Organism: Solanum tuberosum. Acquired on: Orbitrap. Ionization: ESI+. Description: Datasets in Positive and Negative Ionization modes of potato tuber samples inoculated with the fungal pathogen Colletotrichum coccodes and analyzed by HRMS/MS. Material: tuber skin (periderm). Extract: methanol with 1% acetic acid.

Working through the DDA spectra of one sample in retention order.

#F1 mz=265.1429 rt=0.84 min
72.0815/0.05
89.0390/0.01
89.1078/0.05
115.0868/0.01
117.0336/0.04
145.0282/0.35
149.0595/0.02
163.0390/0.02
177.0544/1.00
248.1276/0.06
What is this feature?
Likely formula C15H20O4 ([M+H]+, ion C15H21O4+). Likely class: Cinnamic acids and derivatives. Estimated probability 0.98.
Chance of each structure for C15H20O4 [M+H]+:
- CCC(C)COC(=O)C=Cc1ccc(O)c(OC)c1 0.09
- COc1cc(C=CC(=O)OCCC(C)C)ccc1O 0.06
- pentyl 3-(4-hydroxy-3-methoxyphenyl)prop-2-enoate, CCCCCOC(=O)C=Cc1ccc(O)c(OC)c1 0.03
- other 0.82
Peak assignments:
- 117.0336 C8H5O+
- 145.0282 C9H5O2+
- 177.0544 C10H9O3+ (C5H12O lost)

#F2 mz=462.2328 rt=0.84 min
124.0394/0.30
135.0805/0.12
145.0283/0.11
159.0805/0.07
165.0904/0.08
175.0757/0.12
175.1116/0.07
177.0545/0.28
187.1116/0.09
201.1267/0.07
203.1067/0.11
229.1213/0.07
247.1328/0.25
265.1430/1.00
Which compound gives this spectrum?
The ion is C21H36NO10+. Estimated probability 0.99.
Peak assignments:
- 135.0805 C9H11O+
- 145.0283 C9H5O2+
- 159.0805 C11H11O+
- 165.0904 C10H13O2+
- 175.0757 C11H11O2+
- 175.1116 C12H15O+
- 177.0545 C10H9O3+
- 187.1116 C13H15O+
- 203.1067 C13H15O2+
- 247.1328 C15H19O3+
- 265.1430 C15H21O4+

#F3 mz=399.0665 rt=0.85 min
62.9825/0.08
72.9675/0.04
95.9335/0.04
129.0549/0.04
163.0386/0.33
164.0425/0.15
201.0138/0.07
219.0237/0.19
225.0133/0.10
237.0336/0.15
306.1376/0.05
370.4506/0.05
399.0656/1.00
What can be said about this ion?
No annotation.

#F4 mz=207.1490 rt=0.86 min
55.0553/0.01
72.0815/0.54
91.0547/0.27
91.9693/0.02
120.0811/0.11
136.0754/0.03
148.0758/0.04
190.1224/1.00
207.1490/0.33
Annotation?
Likely formula C12H18N2O ([M+H]+, ion C12H19N2O+). Estimated probability 1.00.
Chance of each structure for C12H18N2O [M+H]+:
- N-(4-aminobutyl)-2-phenylacetamide, NCCCCNC(=O)Cc1ccccc1 (in silico) 0.22
- other 0.78
Peak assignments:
- 72.0815 C4H10N+
- 91.0547 C7H7+
- 120.0811 C8H10N+ (C4H9NO lost)
- 190.1224 C12H16NO+ (NH3 lost)
- 207.1490 C12H19N2O+ precursor

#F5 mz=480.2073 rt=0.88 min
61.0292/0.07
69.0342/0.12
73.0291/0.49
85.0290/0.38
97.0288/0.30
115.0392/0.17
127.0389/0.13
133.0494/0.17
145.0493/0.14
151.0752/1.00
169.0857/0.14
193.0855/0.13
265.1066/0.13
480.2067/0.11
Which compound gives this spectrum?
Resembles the [M+NH4]+ spectrum of 2-(4-Methoxyphenyl)ethyl 6-O-alpha-L-arabinopyranosyl-beta-D-glucopyranoside (COc1ccc(CCOC2OC(COC3OCC(O)C(O)C3O)C(O)C(O)C2O)cc1, m/z 464.2126); the precursor differs by +O. That gives C20H30O12 ([M+NH4]+). Reads as an extra oxygen (hydroxylated or oxidized form). The link is tentative.
Peak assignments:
- 61.0292 C2H5O2+
- 69.0342 C4H5O+
- 73.0291 C3H5O2+
- 85.0290 C4H5O2+
- 97.0288 C5H5O2+
- 115.0392 C5H7O3+
- 127.0389 C6H7O3+
- 133.0494 C5H9O4+
- 145.0493 C6H9O4+
- 151.0752 C9H11O2+
- 169.0857 C9H13O3+
- 193.0855 C11H13O3+
- 480.2067 C20H34NO12+ precursor

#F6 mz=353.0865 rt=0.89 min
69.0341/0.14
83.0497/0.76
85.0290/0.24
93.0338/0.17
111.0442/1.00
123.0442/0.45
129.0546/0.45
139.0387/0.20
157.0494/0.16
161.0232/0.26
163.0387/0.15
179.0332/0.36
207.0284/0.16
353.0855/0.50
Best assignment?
Likely formula C16H16O9 ([M+H]+, ion C16H17O9+). Estimated probability 0.86.
Chance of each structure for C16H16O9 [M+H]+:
- Chlorogenoquinone (Not validated), O=C(C=CC1=CC(=O)C(=O)C=C1)OC1CC(O)(C(=O)O)CC(O)C1O 0.30
- other 0.70
Peak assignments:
- 69.0341 C4H5O+
- 83.0497 C5H7O+
- 85.0290 C4H5O2+
- 93.0338 C6H5O+
- 111.0442 C6H7O2+
- 123.0442 C7H7O2+
- 129.0546 C6H9O3+
- 139.0387 C7H7O3+
- 157.0494 C7H9O4+
- 161.0232 C9H5O3+
- 163.0387 C9H7O3+
- 207.0284 C10H7O5+
- 353.0855 C16H17O9+ precursor

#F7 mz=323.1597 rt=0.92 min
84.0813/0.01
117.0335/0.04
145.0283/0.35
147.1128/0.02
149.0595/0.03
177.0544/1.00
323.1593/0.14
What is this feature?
Likely formula C16H22N2O5 ([M+H]+, ion C16H23N2O5+). Estimated probability 1.00.
Chance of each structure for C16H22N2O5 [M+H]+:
- Feruloyl lysine, COc1cc(C=CC(=O)NCCCCC(N)C(=O)O)ccc1O (in silico) 0.12
- COc1cc(C=CC(=O)NC(CCCCN)C(=O)O)ccc1O (in silico) 0.03
- other 0.85
Peak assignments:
- 145.0283 C9H5O2+
- 177.0544 C10H9O3+
- 323.1593 C16H23N2O5+ precursor

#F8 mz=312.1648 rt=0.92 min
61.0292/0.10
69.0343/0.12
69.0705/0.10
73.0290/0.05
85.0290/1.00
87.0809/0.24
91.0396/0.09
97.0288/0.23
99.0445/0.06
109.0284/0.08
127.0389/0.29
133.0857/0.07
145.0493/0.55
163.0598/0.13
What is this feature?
Likely formula C12H22O8 ([M+NH4]+, ion C12H26NO8+). Estimated probability 0.99.
Peak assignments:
- 61.0292 C2H5O2+
- 69.0343 C4H5O+
- 69.0705 C5H9+
- 73.0290 C3H5O2+
- 85.0290 C4H5O2+
- 87.0809 C5H11O+
- 91.0396 C3H7O3+
- 97.0288 C5H5O2+
- 99.0445 C5H7O2+
- 109.0284 C6H5O2+
- 127.0389 C6H7O3+
- 133.0857 C6H13O3+
- 145.0493 C6H9O4+
- 163.0598 C6H11O5+

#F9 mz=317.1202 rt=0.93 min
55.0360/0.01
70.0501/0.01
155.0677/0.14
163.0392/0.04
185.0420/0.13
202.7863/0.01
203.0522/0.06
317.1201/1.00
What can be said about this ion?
Likely formula C12H22O8 ([M+Na]+, ion C12H22NaO8+). Estimated probability 0.98.
Peak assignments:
- 155.0677 C6H12NaO3+
- 163.0392 C9H7O3+
- 185.0420 C6H10NaO5+
- 203.0522 C6H12NaO6+
- 317.1201 C12H22NaO8+ precursor

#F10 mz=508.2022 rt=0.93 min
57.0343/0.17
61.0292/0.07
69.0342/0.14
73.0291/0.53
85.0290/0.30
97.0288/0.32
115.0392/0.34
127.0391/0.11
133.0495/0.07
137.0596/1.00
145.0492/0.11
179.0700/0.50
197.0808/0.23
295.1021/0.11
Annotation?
Likely formula C21H30O13 ([M+NH4]+, ion C21H34NO13+). Estimated probability 0.99.
Chance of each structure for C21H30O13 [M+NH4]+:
- COc1cc(CCC(=O)O)ccc1OC1OC(COC2OCC(O)C(O)C2O)C(O)C(O)C1O (in silico) 0.10
- other 0.90
Peak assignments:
- 57.0343 C3H5O+
- 61.0292 C2H5O2+
- 69.0342 C4H5O+
- 73.0291 C3H5O2+
- 85.0290 C4H5O2+
- 97.0288 C5H5O2+
- 115.0392 C5H7O3+
- 127.0391 C6H7O3+
- 133.0495 C5H9O4+
- 137.0596 C8H9O2+
- 145.0492 C6H9O4+
- 179.0700 C10H11O3+
- 197.0808 C10H13O4+
- 295.1021 C11H19O9+

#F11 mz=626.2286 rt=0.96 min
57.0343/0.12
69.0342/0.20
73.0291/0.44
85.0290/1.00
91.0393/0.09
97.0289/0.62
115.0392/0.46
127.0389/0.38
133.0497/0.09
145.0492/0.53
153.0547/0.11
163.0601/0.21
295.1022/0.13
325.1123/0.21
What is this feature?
Likely formula C25H36O17 ([M+NH4]+, ion C25H40NO17+). Estimated probability 0.99.
Peak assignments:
- 57.0343 C3H5O+
- 69.0342 C4H5O+
- 73.0291 C3H5O2+
- 85.0290 C4H5O2+
- 91.0393 C3H7O3+
- 97.0289 C5H5O2+
- 115.0392 C5H7O3+
- 127.0389 C6H7O3+
- 133.0497 C5H9O4+
- 145.0492 C6H9O4+
- 153.0547 C8H9O3+
- 163.0601 C6H11O5+
- 295.1022 C11H19O9+
- 325.1123 C12H21O10+

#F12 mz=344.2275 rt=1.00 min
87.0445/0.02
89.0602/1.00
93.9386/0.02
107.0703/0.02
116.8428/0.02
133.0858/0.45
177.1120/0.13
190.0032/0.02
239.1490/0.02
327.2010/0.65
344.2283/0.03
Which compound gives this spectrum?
C14H30O8, seen as [M+NH4]+; assigned to heptaethylene glycol, OCCOCCOCCOCCOCCOCCOCCO. Estimated probability 0.96.
Chance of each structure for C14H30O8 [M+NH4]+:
- heptaethylene glycol, OCCOCCOCCOCCOCCOCCOCCO 0.96
- other 0.04
Peak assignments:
- 89.0602 C4H9O2+ (*CCOCCO)
- 133.0858 C6H13O3+ (*CCOCCOCCO)
- 177.1120 C8H17O4+ (*CCOCCOCCOCCO)
- 327.2010 C14H31O8+ (NH3 lost)
- 344.2283 C14H34NO8+ precursor
